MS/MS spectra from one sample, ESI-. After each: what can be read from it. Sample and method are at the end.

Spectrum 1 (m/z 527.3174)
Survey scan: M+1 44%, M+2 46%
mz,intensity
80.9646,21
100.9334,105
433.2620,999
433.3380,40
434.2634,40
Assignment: No confident match or formula. RT = 422 s Energy setting: 30.

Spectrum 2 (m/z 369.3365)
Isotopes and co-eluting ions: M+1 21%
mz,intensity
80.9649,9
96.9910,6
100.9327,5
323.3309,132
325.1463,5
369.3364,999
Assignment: Ion formula C23H45O3-; adduct and structure open. RT = 422 s Energy setting: 30.
Annotated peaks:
- m/z 323.3309 C22H43O- (loss of CH2O2)
- m/z 369.3364 C23H45O3- precursor

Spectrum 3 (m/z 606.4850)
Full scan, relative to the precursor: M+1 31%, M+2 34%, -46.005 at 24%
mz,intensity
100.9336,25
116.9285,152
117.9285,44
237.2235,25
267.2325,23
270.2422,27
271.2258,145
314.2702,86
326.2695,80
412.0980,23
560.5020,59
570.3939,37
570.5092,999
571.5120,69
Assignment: Ion formula C34H69ClNO5-; adduct and structure open. RT = 422 s Energy setting: 30.
Annotated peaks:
- m/z 314.2702 C18H36NO3-
- m/z 326.2695 C19H36NO3-
- m/z 570.5092 C34H68NO5- (loss of HCl)

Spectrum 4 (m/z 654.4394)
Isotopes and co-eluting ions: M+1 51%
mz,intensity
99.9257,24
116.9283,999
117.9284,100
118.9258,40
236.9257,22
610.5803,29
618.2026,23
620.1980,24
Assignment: No confident match or formula. RT = 422 s Energy setting: 30.

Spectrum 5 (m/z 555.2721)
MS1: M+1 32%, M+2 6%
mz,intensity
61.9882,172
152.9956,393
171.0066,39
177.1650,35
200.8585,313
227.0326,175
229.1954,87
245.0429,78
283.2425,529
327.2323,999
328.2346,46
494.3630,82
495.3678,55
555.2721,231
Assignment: Level 3: LPG 22:6 | C28H45O9P | [M-H]-. RT = 423 s Energy setting: 30.
Annotated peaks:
- m/z 152.9956 C3H6O5P-
- m/z 227.0326 C6H12O7P-
- m/z 229.1954 C17H25-
- m/z 245.0429 C6H14O8P-
- m/z 283.2425 C21H31-
- m/z 327.2323 C22H31O2-
- m/z 555.2721 C28H44O9P- precursor

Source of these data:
Organism or sample type: Mus musculus
Instrument: Thermo Orbitrap Exploris 120
Run details: extract: 80% methanol-water; dose: 0 mg/kg; material: ileal contents; treatment: saline control (gavage); time: 8 weeks; strain: C57BL/6J
Project: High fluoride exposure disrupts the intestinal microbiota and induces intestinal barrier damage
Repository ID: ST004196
